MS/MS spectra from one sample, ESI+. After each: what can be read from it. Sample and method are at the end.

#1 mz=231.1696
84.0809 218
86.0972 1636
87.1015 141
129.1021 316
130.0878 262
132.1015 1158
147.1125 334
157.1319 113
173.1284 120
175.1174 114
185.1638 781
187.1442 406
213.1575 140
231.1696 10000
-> C11H23N2O3+; most likely C11H22N2O3 as [M+H]+. No structure assigned. Class: Carboxylic acids and derivatives. (p = 0.94). Eluted at 113 s.
Peak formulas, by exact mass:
  84.0809: C5H10N+
  86.0972: C5H12N+
  129.1021: C6H13N2O+
  132.1015: C6H14NO2+ (loss of C5H9NO)
  147.1125: C6H15N2O2+ (loss of C5H8O)
  173.1284: C8H17N2O2+ (loss of C3H6O)
  185.1638: C10H21N2O+ (loss of CH2O2)
  187.1442: C9H19N2O2+ (loss of C2H4O)
  231.1696: C11H23N2O3+ (precursor)

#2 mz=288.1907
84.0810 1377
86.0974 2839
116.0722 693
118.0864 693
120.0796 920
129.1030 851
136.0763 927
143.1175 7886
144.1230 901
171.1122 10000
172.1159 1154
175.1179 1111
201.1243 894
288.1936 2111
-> C13H26N3O4+; most likely C13H25N3O4 as [M+H]+. No structure assigned. (p = 0.95). Eluted at 118 s.
Chance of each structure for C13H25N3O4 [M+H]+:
  Gly-Ile-Val, CCC(C)C(NC(=O)CN)C(=O)NC(C(=O)O)C(C)C 17%
  Gly-Leu-Val, CC(C)CC(NC(=O)CN)C(=O)NC(C(=O)O)C(C)C 9%
  Gly-Val-Ile, CCC(C)C(NC(=O)C(NC(=O)CN)C(C)C)C(=O)O 3%
  not listed 71%
Peak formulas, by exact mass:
  84.0810: C5H10N+
  118.0864: C5H12NO2+
  120.0796: C8H10N+
  129.1030: C6H13N2O+
  136.0763: C8H10NO+
  143.1175: C7H15N2O+
  171.1122: C8H15N2O2+
  201.1243: C9H17N2O3+ (loss of C4H9NO)
  288.1936: C13H26N3O4+ (precursor)

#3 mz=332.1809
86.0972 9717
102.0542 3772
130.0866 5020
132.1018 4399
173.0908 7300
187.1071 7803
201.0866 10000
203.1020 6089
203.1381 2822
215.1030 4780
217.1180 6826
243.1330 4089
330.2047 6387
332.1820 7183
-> C14H26N3O6+; most likely C14H25N3O6 as [M+H]+. No structure assigned. (p = 0.98). Eluted at 120 s.
Peak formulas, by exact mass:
  86.0972: C5H12N+
  102.0542: C4H8NO2+
  130.0866: C6H12NO2+
  132.1018: C6H14NO2+
  173.0908: C7H13N2O3+
  187.1071: C8H15N2O3+
  201.0866: C8H13N2O4+
  203.1020: C8H15N2O4+
  203.1381: C9H19N2O3+
  215.1030: C9H15N2O4+
  217.1180: C9H17N2O4+
  243.1330: C11H19N2O4+ (loss of C3H7NO2)
  332.1820: C14H26N3O6+ (precursor)

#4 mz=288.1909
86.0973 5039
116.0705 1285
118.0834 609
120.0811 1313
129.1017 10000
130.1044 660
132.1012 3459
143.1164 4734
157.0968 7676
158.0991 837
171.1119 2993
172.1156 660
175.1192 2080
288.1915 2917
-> C13H26N3O4+; most likely C13H25N3O4 as [M+H]+. No structure assigned. (p = 0.97). Eluted at 137 s.
Chance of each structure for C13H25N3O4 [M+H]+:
  Gly-Val-Leu, CC(C)CC(NC(=O)C(NC(=O)CN)C(C)C)C(=O)O 16%
  Gly-Leu-Val, CC(C)CC(NC(=O)CN)C(=O)NC(C(=O)O)C(C)C 11%
  Gly-Val-Ile, CCC(C)C(NC(=O)C(NC(=O)CN)C(C)C)C(=O)O 9%
  Gly-Ile-Val, CCC(C)C(NC(=O)CN)C(=O)NC(C(=O)O)C(C)C 7%
  not listed 57%
Peak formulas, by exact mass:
  86.0973: C5H12N+
  116.0705: C5H10NO2+
  120.0811: C8H10N+
  129.1017: C6H13N2O+
  132.1012: C6H14NO2+
  157.0968: C7H13N2O2+
  171.1119: C8H15N2O2+
  288.1915: C13H26N3O4+ (precursor)

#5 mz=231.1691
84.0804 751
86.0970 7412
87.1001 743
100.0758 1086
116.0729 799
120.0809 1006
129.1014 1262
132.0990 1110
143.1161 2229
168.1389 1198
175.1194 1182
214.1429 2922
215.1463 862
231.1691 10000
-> C11H23N2O3+; most likely C11H22N2O3 as [M+H]+. No structure assigned. Class: Carboxylic acids and derivatives. (p = 0.96). Eluted at 126 s.
Chance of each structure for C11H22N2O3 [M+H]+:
  2-(5-aminopentanoylamino)-4-methylpentanoic acid, CC(C)CC(NC(=O)CCCCN)C(=O)O 38%
  2-[(4-amino-3-methylbutanoyl)amino]-4-methylpentanoic acid, CC(C)CC(NC(=O)CC(C)CN)C(=O)O 5%
  not listed 57%
Peak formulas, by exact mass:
  84.0804: C5H10N+
  86.0970: C5H12N+
  100.0758: C5H10NO+
  120.0809: C8H10N+
  129.1014: C6H13N2O+
  168.1389: C10H18NO+ (loss of CH5NO2)
  214.1429: C11H20NO3+ (loss of NH3)
  231.1691: C11H23N2O3+ (precursor)

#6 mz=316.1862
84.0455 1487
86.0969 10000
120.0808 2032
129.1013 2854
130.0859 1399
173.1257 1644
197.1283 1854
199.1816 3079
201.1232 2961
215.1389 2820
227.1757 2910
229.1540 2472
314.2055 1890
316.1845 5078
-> C14H26N3O5+; most likely C14H25N3O5 as [M+H]+. No structure assigned. (p = 0.92). Eluted at 125 s.
Chance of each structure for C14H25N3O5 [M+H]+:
  Ser-Leu-Pro, CC(C)CC(NC(=O)C(N)CO)C(=O)N1CCCC1C(=O)O 13%
  Ser-Ile-Pro, CCC(C)C(NC(=O)C(N)CO)C(=O)N1CCCC1C(=O)O 5%
  Leu-Ser-Pro, CC(C)CC(N)C(=O)NC(CO)C(=O)N1CCCC1C(=O)O 4%
  not listed 78%
Peak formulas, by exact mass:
  86.0969: C5H12N+
  120.0808: C8H10N+
  129.1013: C6H13N2O+
  130.0859: C6H12NO2+
  197.1283: C10H17N2O2+
  201.1232: C9H17N2O3+
  215.1389: C10H19N2O3+
  227.1757: C12H23N2O2+ (loss of C2H3NO3)
  229.1540: C11H21N2O3+ (loss of C3H5NO2)
  316.1845: C14H26N3O5+ (precursor)

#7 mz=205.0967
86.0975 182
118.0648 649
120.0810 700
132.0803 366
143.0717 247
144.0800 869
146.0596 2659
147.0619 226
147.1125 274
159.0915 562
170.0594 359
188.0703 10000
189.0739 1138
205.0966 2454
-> Putatively Tryptophan (C11H12N2O2, [M+H]+): NC(Cc1c[nH]c2ccccc12)C(=O)O The isomer O=C(O)CNCc1c[nH]c2ccccc12 fits about as well. Compound class: Organoheterocyclic compounds > Indoles and derivatives. Eluted at 115 s.
Peak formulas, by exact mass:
  118.0648: C8H8N+ (loss of C3H5NO2)
  132.0803: C9H10N+ (loss of C2H3NO2)
  144.0800: C10H10N+ (loss of CH3NO2)
  146.0596: C9H8NO+ (loss of C2H5NO)
  159.0915: C10H11N2+ (loss of CH2O2)
  170.0594: C11H8NO+ (loss of H2O + NH3)
  188.0703: C11H10NO2+ (loss of NH3)
  205.0966: C11H13N2O2+ (precursor)

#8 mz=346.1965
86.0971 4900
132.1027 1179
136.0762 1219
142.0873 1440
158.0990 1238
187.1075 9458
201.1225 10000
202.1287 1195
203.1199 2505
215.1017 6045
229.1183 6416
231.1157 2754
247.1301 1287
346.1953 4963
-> C15H28N3O6+; most likely C15H27N3O6 as [M+H]+. No structure assigned. (p = 0.97). Eluted at 140 s.
Peak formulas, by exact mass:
  86.0971: C5H12N+
  132.1027: C6H14NO2+
  136.0762: C8H10NO+
  187.1075: C8H15N2O3+
  201.1225: C9H17N2O3+
  215.1017: C9H15N2O4+
  229.1183: C10H17N2O4+
  247.1301: C13H17N3O2+•
  346.1953: C15H28N3O6+ (precursor)

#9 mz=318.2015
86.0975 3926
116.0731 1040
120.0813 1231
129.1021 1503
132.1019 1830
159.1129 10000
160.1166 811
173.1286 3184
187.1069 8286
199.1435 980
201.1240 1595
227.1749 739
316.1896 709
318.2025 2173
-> C14H28N3O5+; most likely C14H27N3O5 as [M+H]+. No structure assigned. Class: Carboxylic acids and derivatives. (p = 0.97). Eluted at 133 s.
Chance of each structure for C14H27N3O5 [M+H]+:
  Ser-Val-Ile, CCC(C)C(NC(=O)C(NC(=O)C(N)CO)C(C)C)C(=O)O 12%
  Ser-Val-Leu, CC(C)CC(NC(=O)C(NC(=O)C(N)CO)C(C)C)C(=O)O 6%
  not listed 82%
Peak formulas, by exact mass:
  120.0813: C8H10N+
  129.1021: C6H13N2O+
  132.1019: C6H14NO2+
  159.1129: C7H15N2O2+
  173.1286: C8H17N2O2+
  187.1069: C8H15N2O3+
  199.1435: C10H19N2O2+
  201.1240: C9H17N2O3+
  227.1749: C12H23N2O2+ (loss of C2H5NO3)
  318.2025: C14H28N3O5+ (precursor)

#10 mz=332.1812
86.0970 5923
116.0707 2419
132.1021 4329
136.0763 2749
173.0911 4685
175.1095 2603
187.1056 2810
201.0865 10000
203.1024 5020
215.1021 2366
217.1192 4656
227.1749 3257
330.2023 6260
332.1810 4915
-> C14H26N3O6+; most likely C14H25N3O6 as [M+H]+. No structure assigned. (p = 0.99). Eluted at 121 s.
Peak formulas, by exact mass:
  86.0970: C5H12N+
  116.0707: C5H10NO2+
  132.1021: C6H14NO2+
  136.0763: C8H10NO+
  173.0911: C7H13N2O3+
  175.1095: C10H13N3+•
  201.0865: C8H13N2O4+
  203.1024: C8H15N2O4+
  215.1021: C9H15N2O4+
  217.1192: C9H17N2O4+
  227.1749: C12H23N2O2+
  332.1810: C14H26N3O6+ (precursor)

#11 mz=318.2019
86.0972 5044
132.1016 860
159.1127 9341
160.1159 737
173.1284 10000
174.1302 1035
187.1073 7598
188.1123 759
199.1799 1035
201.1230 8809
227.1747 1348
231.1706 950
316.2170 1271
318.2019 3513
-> C14H28N3O5+; most likely C14H27N3O5 as [M+H]+. No structure assigned. Class: Carboxylic acids and derivatives. (p = 1.00). Eluted at 136 s.
Peak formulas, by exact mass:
  86.0972: C5H12N+
  132.1016: C6H14NO2+
  159.1127: C7H15N2O2+
  173.1284: C8H17N2O2+
  187.1073: C8H15N2O3+
  199.1799: C11H23N2O+
  201.1230: C9H17N2O3+
  227.1747: C12H23N2O2+ (loss of C2H5NO3)
  231.1706: C11H23N2O3+ (loss of C3H5NO2)
  318.2019: C14H28N3O5+ (precursor)

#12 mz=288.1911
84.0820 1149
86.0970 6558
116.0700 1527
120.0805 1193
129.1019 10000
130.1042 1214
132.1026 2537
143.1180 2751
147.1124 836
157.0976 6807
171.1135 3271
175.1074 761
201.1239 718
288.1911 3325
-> C13H26N3O4+; most likely C13H25N3O4 as [M+H]+. No structure assigned. (p = 0.97). Eluted at 133 s.
Chance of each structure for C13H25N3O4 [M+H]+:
  Gly-Val-Leu, CC(C)CC(NC(=O)C(NC(=O)CN)C(C)C)C(=O)O 16%
  Gly-Leu-Val, CC(C)CC(NC(=O)CN)C(=O)NC(C(=O)O)C(C)C 11%
  Gly-Val-Ile, CCC(C)C(NC(=O)C(NC(=O)CN)C(C)C)C(=O)O 9%
  Gly-Ile-Val, CCC(C)C(NC(=O)CN)C(=O)NC(C(=O)O)C(C)C 7%
  not listed 57%
Peak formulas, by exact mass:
  86.0970: C5H12N+
  116.0700: C5H10NO2+
  120.0805: C8H10N+
  129.1019: C6H13N2O+
  132.1026: C6H14NO2+
  143.1180: C7H15N2O+
  147.1124: C6H15N2O2+
  157.0976: C7H13N2O2+
  171.1135: C8H15N2O2+
  175.1074: C7H15N2O3+
  201.1239: C9H17N2O3+ (loss of C4H9NO)
  288.1911: C13H26N3O4+ (precursor)

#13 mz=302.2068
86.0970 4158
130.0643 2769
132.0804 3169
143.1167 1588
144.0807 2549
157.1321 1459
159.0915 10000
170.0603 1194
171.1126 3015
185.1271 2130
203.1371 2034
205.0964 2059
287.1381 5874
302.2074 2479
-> C14H28N3O4+; most likely C14H27N3O4 as [M+H]+. No structure assigned. (p = 0.96). Eluted at 142 s.
Peak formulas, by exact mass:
  86.0970: C5H12N+
  130.0643: C9H8N+
  132.0804: C9H10N+
  143.1167: C7H15N2O+
  144.0807: C10H10N+
  159.0915: C10H11N2+
  171.1126: C8H15N2O2+
  185.1271: C9H17N2O2+
  302.2074: C14H28N3O4+ (precursor)

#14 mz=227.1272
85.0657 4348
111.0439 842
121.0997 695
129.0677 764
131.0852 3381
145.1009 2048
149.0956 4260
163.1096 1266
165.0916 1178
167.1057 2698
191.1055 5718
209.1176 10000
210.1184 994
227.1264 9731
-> Tentative: 12-hydroxyjasmonic acid (C12H18O4, [M+H]+), O=C(O)CC1CCC(=O)C1CC=CCCO, or a close isomer. Belongs to Fatty Acyls. Eluted at 156 s.
Peak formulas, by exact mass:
  85.0657: C5H9O+
  111.0439: C6H7O2+
  131.0852: C10H11+ (loss of C2H8O4)
  145.1009: C11H13+ (loss of CH6O4)
  149.0956: C10H13O+ (loss of C2H6O3)
  165.0916: C10H13O2+ (loss of C2H6O2)
  167.1057: C10H15O2+ (loss of C2H4O2)
  191.1055: C12H15O2+ (loss of 2 H2O)
  209.1176: C12H17O3+ (loss of H2O)
  227.1264: C12H19O4+ (precursor)

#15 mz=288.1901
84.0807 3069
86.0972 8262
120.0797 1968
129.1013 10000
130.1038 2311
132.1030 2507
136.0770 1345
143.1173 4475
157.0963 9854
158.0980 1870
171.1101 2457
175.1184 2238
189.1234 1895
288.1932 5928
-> C13H26N3O4+; most likely C13H25N3O4 as [M+H]+. No structure assigned. (p = 0.95). Eluted at 139 s.
Chance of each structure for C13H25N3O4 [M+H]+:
  Gly-Val-Ile, CCC(C)C(NC(=O)C(NC(=O)CN)C(C)C)C(=O)O 6%
  Gly-Val-Leu, CC(C)CC(NC(=O)C(NC(=O)CN)C(C)C)C(=O)O 4%
  not listed 90%
Peak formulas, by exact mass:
  84.0807: C5H10N+
  86.0972: C5H12N+
  120.0797: C8H10N+
  129.1013: C6H13N2O+
  143.1173: C7H15N2O+
  157.0963: C7H13N2O2+
  189.1234: C8H17N2O3+ (loss of C5H9NO)
  288.1932: C13H26N3O4+ (precursor)

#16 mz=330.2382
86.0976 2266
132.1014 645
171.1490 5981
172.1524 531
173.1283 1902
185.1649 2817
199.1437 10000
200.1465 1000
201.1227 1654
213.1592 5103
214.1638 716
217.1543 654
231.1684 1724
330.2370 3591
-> C16H32N3O4+; most likely C16H31N3O4 as [M+H]+. No structure assigned. (p = 0.98). Eluted at 152 s.
Chance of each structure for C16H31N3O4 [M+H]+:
  Leu-Val-Val, CC(C)CC(N)C(=O)NC(C(=O)NC(C(=O)O)C(C)C)C(C)C 8%
  Ile-Val-Val, CCC(C)C(N)C(=O)NC(C(=O)NC(C(=O)O)C(C)C)C(C)C 4%
  not listed 88%
Peak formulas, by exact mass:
  132.1014: C6H14NO2+
  171.1490: C9H19N2O+
  173.1283: C8H17N2O2+
  185.1649: C10H21N2O+
  199.1437: C10H19N2O2+
  201.1227: C9H17N2O3+
  213.1592: C11H21N2O2+
  217.1543: C10H21N2O3+
  330.2370: C16H32N3O4+ (precursor)

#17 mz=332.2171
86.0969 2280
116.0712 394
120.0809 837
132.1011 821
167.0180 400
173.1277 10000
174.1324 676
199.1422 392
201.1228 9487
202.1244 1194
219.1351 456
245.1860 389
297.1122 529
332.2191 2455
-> C15H30N3O5+; most likely C15H29N3O5 as [M+H]+. No structure assigned. Class: Carboxylic acids and derivatives. (p = 0.98). Eluted at 157 s.
Chance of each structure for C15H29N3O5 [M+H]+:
  Ser-Leu-Leu, CC(C)CC(NC(=O)C(CC(C)C)NC(=O)C(N)CO)C(=O)O 23%
  Ser-Leu-Ile, CCC(C)C(NC(=O)C(CC(C)C)NC(=O)C(N)CO)C(=O)O 9%
  Ser-Ile-Leu, CCC(C)C(NC(=O)C(N)CO)C(=O)NC(CC(C)C)C(=O)O 7%
  Ser-Ile-Ile, CCC(C)C(NC(=O)C(NC(=O)C(N)CO)C(C)CC)C(=O)O 5%
  not listed 56%
Peak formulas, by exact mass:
  86.0969: C5H12N+
  120.0809: C8H10N+
  132.1011: C6H14NO2+
  173.1277: C8H17N2O2+
  201.1228: C9H17N2O3+
  332.2191: C15H30N3O5+ (precursor)

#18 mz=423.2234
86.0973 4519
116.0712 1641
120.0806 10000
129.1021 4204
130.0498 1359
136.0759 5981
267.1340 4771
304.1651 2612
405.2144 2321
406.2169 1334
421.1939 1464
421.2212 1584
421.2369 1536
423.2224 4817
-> C20H31N4O6+; most likely C20H30N4O6 as [M+H]+. No structure assigned. (p = 0.94). Eluted at 145 s.
Peak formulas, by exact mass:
  86.0973: C5H12N+
  116.0712: C5H10NO2+
  120.0806: C8H10N+
  129.1021: C6H13N2O+
  130.0498: C5H8NO3+
  136.0759: C8H10NO+
  267.1340: C13H19N2O4+
  304.1651: C16H22N3O3+
  405.2144: C20H29N4O5+ (loss of H2O)
  423.2224: C20H31N4O6+ (precursor)

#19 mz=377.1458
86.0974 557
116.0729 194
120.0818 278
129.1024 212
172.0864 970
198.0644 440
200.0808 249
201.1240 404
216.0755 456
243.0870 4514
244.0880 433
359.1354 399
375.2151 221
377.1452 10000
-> Formula C17H20N4O6, ion [M+H]+. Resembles Riboflavin (Cc1cc2nc3c(O)nc(=O)nc-3n(CC(O)C(O)C(O)CO)c2cc1C) but not peak for peak; possibly an isomer. (Organoheterocyclic compounds / Pteridines and derivatives). Eluted at 146 s.
Peak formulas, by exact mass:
  172.0864: C10H10N3+
  200.0808: C11H10N3O+
  359.1354: C17H19N4O5+ (loss of H2O)
  377.1452: C17H21N4O6+ (precursor)

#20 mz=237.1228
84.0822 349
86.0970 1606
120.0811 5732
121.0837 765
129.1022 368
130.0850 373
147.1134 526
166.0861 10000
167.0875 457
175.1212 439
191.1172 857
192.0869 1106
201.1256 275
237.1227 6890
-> C12H17N2O3+; most likely C12H16N2O3 as [M+H]+. No structure assigned. Class: Carboxylic acids and derivatives. (p = 0.97). Eluted at 113 s.
Chance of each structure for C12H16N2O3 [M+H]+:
  Ala-phe, CC(N)C(=O)NC(Cc1ccccc1)C(=O)O 26%
  beta-Ala-Phe, NCCC(=O)NC(Cc1ccccc1)C(=O)O 5%
  2-[[2-(methylamino)acetyl]amino]-3-phenylpropanoic acid, CNCC(=O)NC(Cc1ccccc1)C(=O)O (in silico) 3%
  not listed 66%
Peak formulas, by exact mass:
  86.0970: C5H12N+
  120.0811: C8H10N+
  166.0861: C9H12NO2+ (loss of C3H5NO)
  191.1172: C11H15N2O+ (loss of CH2O2)
  237.1227: C12H17N2O3+ (precursor)

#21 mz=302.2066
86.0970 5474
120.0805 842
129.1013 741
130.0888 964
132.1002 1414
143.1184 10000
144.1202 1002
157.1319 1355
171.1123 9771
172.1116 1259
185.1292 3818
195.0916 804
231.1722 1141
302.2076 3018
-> C14H28N3O4+; most likely C14H27N3O4 as [M+H]+. No structure assigned. (p = 0.92). Eluted at 136 s.
Chance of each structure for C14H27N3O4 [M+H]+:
  Ala-Leu-Val, CC(C)CC(NC(=O)C(C)N)C(=O)NC(C(=O)O)C(C)C 17%
  Ala-Ile-Val, CCC(C)C(NC(=O)C(C)N)C(=O)NC(C(=O)O)C(C)C 9%
  Ala-Val-Leu, CC(C)CC(NC(=O)C(NC(=O)C(C)N)C(C)C)C(=O)O 3%
  not listed 71%
Peak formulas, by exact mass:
  86.0970: C5H12N+
  120.0805: C8H10N+
  129.1013: C6H13N2O+
  143.1184: C7H15N2O+
  171.1123: C8H15N2O2+
  172.1116: C12H14N+
  185.1292: C9H17N2O2+
  231.1722: C14H21N3+•
  302.2076: C14H28N3O4+ (precursor)

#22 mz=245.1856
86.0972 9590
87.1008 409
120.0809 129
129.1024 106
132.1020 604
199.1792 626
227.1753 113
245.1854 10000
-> Leucylleucine, C12H24N2O3, [M+H]+, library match (level 2). SMILES CC(C)CC(N)C(=O)NC(CC(C)C)C(=O)O The spectrum does not separate it from H-Leu-Ile-OH (CCC(C)C(NC(=O)C(N)CC(C)C)C(=O)O). (Organic acids and derivatives / Carboxylic acids and derivatives). Eluted at 129 s.
Peak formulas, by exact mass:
  86.0972: C5H12N+
  120.0809: C8H10N+
  132.1020: C6H14NO2+
  199.1792: C11H23N2O+ (loss of CH2O2)
  227.1753: C12H23N2O2+ (loss of H2O)
  245.1854: C12H25N2O3+ (precursor)

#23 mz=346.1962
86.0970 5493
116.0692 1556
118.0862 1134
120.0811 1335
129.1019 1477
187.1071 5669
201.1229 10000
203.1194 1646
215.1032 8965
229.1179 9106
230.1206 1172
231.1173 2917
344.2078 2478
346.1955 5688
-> C15H28N3O6+; most likely C15H27N3O6 as [M+H]+. No structure assigned. (p = 0.96). Eluted at 141 s.
Peak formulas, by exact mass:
  86.0970: C5H12N+
  118.0862: C5H12NO2+
  120.0811: C8H10N+
  129.1019: C6H13N2O+
  187.1071: C8H15N2O3+
  201.1229: C9H17N2O3+
  215.1032: C9H15N2O4+
  229.1179: C10H17N2O4+
  346.1955: C15H28N3O6+ (precursor)

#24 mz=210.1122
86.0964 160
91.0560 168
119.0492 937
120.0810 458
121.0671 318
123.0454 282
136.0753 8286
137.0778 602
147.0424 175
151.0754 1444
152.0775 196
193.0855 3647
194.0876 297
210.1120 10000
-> Tyrosine ethyl ester, C11H15NO3, [M+H]+, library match (level 2). SMILES CCOC(=O)C(N)Cc1ccc(O)cc1. (Organic acids and derivatives > Carboxylic acids and derivatives). Eluted at 125 s.
Peak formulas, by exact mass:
  119.0492: C8H7O+ (loss of C3H9NO2)
  136.0753: C8H10NO+ tyrosine immonium
  151.0754: C9H11O2+ (loss of C2H5NO)
  193.0855: C11H13O3+ (loss of NH3)
  210.1120: C11H16NO3+ (precursor)

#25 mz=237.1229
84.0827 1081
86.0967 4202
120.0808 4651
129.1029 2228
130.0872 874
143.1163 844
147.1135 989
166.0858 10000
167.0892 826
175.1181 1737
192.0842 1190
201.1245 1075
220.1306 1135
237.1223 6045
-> C12H17N2O3+; most likely C12H16N2O3 as [M+H]+. No structure assigned. Class: Carboxylic acids and derivatives. (p = 0.94). Eluted at 116 s.
Chance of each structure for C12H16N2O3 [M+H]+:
  Ala-phe, CC(N)C(=O)NC(Cc1ccccc1)C(=O)O 26%
  beta-Ala-Phe, NCCC(=O)NC(Cc1ccccc1)C(=O)O 5%
  2-[[2-(methylamino)acetyl]amino]-3-phenylpropanoic acid, CNCC(=O)NC(Cc1ccccc1)C(=O)O (in silico) 3%
  not listed 66%
Peak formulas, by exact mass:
  86.0967: C5H12N+
  120.0808: C8H10N+
  129.1029: C6H13N2O+
  166.0858: C9H12NO2+ (loss of C3H5NO)
  237.1223: C12H17N2O3+ (precursor)

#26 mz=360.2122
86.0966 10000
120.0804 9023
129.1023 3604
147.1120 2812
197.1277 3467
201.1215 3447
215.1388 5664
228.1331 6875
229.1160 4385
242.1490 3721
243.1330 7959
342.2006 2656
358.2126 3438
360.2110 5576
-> C16H30N3O6+; most likely C16H29N3O6 as [M+H]+. No structure assigned. (p = 0.91). Eluted at 140 s.
Peak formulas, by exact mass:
  86.0966: C5H12N+
  120.0804: C8H10N+
  129.1023: C6H13N2O+
  147.1120: C6H15N2O2+
  197.1277: C10H17N2O2+
  215.1388: C10H19N2O3+
  228.1331: C10H18N3O3+
  242.1490: C11H20N3O3+
  243.1330: C11H19N2O4+
  342.2006: C16H28N3O5+ (loss of H2O)
  360.2110: C16H30N3O6+ (precursor)

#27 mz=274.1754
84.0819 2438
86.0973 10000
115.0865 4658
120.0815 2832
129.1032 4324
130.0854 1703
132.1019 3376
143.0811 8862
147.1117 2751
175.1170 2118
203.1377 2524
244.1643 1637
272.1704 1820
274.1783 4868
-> C12H24N3O4+; most likely C12H23N3O4 as [M+H]+. No structure assigned. (p = 0.97). Eluted at 118 s.
Peak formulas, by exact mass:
  86.0973: C5H12N+
  115.0865: C5H11N2O+
  120.0815: C8H10N+
  130.0854: C6H12NO2+
  132.1019: C6H14NO2+
  143.0811: C6H11N2O2+
  147.1117: C6H15N2O2+
  203.1377: C9H19N2O3+ (loss of C3H5NO)
  244.1643: C11H22N3O3+ (loss of CH2O)
  274.1783: C12H24N3O4+ (precursor)

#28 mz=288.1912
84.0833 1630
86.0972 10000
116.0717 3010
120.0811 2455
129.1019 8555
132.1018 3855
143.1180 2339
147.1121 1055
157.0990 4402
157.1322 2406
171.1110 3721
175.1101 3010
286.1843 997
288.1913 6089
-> C13H26N3O4+; most likely C13H25N3O4 as [M+H]+. No structure assigned. (p = 0.95). Eluted at 134 s.
Chance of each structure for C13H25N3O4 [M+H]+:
  Gly-Val-Leu, CC(C)CC(NC(=O)C(NC(=O)CN)C(C)C)C(=O)O 16%
  Gly-Leu-Val, CC(C)CC(NC(=O)CN)C(=O)NC(C(=O)O)C(C)C 11%
  Gly-Val-Ile, CCC(C)C(NC(=O)C(NC(=O)CN)C(C)C)C(=O)O 9%
  Gly-Ile-Val, CCC(C)C(NC(=O)CN)C(=O)NC(C(=O)O)C(C)C 7%
  not listed 57%
Peak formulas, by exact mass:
  86.0972: C5H12N+
  120.0811: C8H10N+
  129.1019: C6H13N2O+
  132.1018: C6H14NO2+
  143.1180: C7H15N2O+
  147.1121: C6H15N2O2+
  175.1101: C10H13N3+•
  288.1913: C13H26N3O4+ (precursor)

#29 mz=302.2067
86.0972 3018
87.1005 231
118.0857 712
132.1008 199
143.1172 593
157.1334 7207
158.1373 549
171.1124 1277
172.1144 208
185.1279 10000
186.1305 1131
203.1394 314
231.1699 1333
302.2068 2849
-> C14H28N3O4+; most likely C14H27N3O4 as [M+H]+. No structure assigned. (p = 1.00). Eluted at 139 s.
Chance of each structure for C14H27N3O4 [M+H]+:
  Ala-Leu-Val, CC(C)CC(NC(=O)C(C)N)C(=O)NC(C(=O)O)C(C)C 18%
  Ala-Ile-Val, CCC(C)C(NC(=O)C(C)N)C(=O)NC(C(=O)O)C(C)C 9%
  Ala-Val-Leu, CC(C)CC(NC(=O)C(NC(=O)C(C)N)C(C)C)C(=O)O 3%
  not listed 70%
Peak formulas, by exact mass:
  86.0972: C5H12N+
  118.0857: C5H12NO2+
  143.1172: C7H15N2O+
  157.1334: C8H17N2O+
  171.1124: C8H15N2O2+
  185.1279: C9H17N2O2+
  231.1699: C11H23N2O3+ (loss of C3H5NO)
  302.2068: C14H28N3O4+ (precursor)

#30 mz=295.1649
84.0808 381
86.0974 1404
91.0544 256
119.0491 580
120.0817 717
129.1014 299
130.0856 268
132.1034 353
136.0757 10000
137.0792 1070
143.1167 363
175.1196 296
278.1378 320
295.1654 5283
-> [M+H]+, C15H22N2O4, CC(C)CC(NC(=O)C(N)Cc1ccc(O)cc1)C(=O)O, H-Tyr-Leu-OH [level 2] Could also be H-Tyr-Ile-OH (CCC(C)C(NC(=O)C(N)Cc1ccc(O)cc1)C(=O)O). Compound class: Organic acids and derivatives > Carboxylic acids and derivatives. Eluted at 133 s.
Peak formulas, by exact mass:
  84.0808: C5H10N+
  91.0544: C7H7+
  119.0491: C8H7O+
  129.1014: C6H13N2O+
  130.0856: C6H12NO2+
  136.0757: C8H10NO+
  278.1378: C15H20NO4+ (loss of NH3)
  295.1654: C15H23N2O4+ (precursor)

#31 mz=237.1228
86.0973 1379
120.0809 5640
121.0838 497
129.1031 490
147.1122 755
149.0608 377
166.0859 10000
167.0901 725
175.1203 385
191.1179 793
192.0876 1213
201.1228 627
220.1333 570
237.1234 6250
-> C12H17N2O3+; most likely C12H16N2O3 as [M+H]+. No structure assigned. Class: Carboxylic acids and derivatives. (p = 0.97). Eluted at 114 s.
Chance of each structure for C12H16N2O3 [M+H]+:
  Ala-phe, CC(N)C(=O)NC(Cc1ccccc1)C(=O)O 26%
  beta-Ala-Phe, NCCC(=O)NC(Cc1ccccc1)C(=O)O 5%
  2-[[2-(methylamino)acetyl]amino]-3-phenylpropanoic acid, CNCC(=O)NC(Cc1ccccc1)C(=O)O (in silico) 3%
  not listed 66%
Peak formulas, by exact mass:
  86.0973: C5H12N+
  120.0809: C8H10N+
  129.1031: C6H13N2O+
  166.0859: C9H12NO2+ (loss of C3H5NO)
  191.1179: C11H15N2O+ (loss of CH2O2)
  237.1234: C12H17N2O3+ (precursor)

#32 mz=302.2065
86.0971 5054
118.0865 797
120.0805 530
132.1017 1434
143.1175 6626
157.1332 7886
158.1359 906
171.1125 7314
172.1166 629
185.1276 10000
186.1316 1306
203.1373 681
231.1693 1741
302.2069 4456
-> C14H28N3O4+; most likely C14H27N3O4 as [M+H]+. No structure assigned. (p = 0.99). Eluted at 137 s.
Chance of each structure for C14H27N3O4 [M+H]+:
  Ala-Leu-Val, CC(C)CC(NC(=O)C(C)N)C(=O)NC(C(=O)O)C(C)C 18%
  Ala-Ile-Val, CCC(C)C(NC(=O)C(C)N)C(=O)NC(C(=O)O)C(C)C 9%
  Ala-Val-Leu, CC(C)CC(NC(=O)C(NC(=O)C(C)N)C(C)C)C(=O)O 3%
  not listed 70%
Peak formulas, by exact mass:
  86.0971: C5H12N+
  118.0865: C5H12NO2+
  120.0805: C8H10N+
  132.1017: C6H14NO2+
  143.1175: C7H15N2O+
  157.1332: C8H17N2O+
  171.1125: C8H15N2O2+
  185.1276: C9H17N2O2+
  231.1693: C11H23N2O3+ (loss of C3H5NO)
  302.2069: C14H28N3O4+ (precursor)

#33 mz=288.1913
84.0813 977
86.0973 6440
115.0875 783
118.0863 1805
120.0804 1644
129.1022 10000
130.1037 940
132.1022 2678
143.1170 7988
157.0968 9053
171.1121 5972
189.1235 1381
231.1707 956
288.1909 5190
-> C13H26N3O4+; most likely C13H25N3O4 as [M+H]+. No structure assigned. (p = 0.98). Eluted at 136 s.
Chance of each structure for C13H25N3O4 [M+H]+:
  Gly-Val-Leu, CC(C)CC(NC(=O)C(NC(=O)CN)C(C)C)C(=O)O 16%
  Gly-Leu-Val, CC(C)CC(NC(=O)CN)C(=O)NC(C(=O)O)C(C)C 11%
  Gly-Val-Ile, CCC(C)C(NC(=O)C(NC(=O)CN)C(C)C)C(=O)O 9%
  Gly-Ile-Val, CCC(C)C(NC(=O)CN)C(=O)NC(C(=O)O)C(C)C 7%
  not listed 57%
Peak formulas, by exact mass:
  84.0813: C5H10N+
  86.0973: C5H12N+
  118.0863: C5H12NO2+
  120.0804: C8H10N+
  129.1022: C6H13N2O+
  132.1022: C6H14NO2+
  143.1170: C7H15N2O+
  157.0968: C7H13N2O2+
  171.1121: C8H15N2O2+
  189.1235: C8H17N2O3+ (loss of C5H9NO)
  231.1707: C11H23N2O3+ (loss of C2H3NO)
  288.1909: C13H26N3O4+ (precursor)

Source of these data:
Sample origin: Mus musculus
Instrument: maXis
Method: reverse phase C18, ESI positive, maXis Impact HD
Extract: ethanol-water (9:1)
Antibiotics: none
Strain: C57Bl/6
Material: feces
Genotype: wild type
Treatment: normal chow diet
Time: 6 months
Data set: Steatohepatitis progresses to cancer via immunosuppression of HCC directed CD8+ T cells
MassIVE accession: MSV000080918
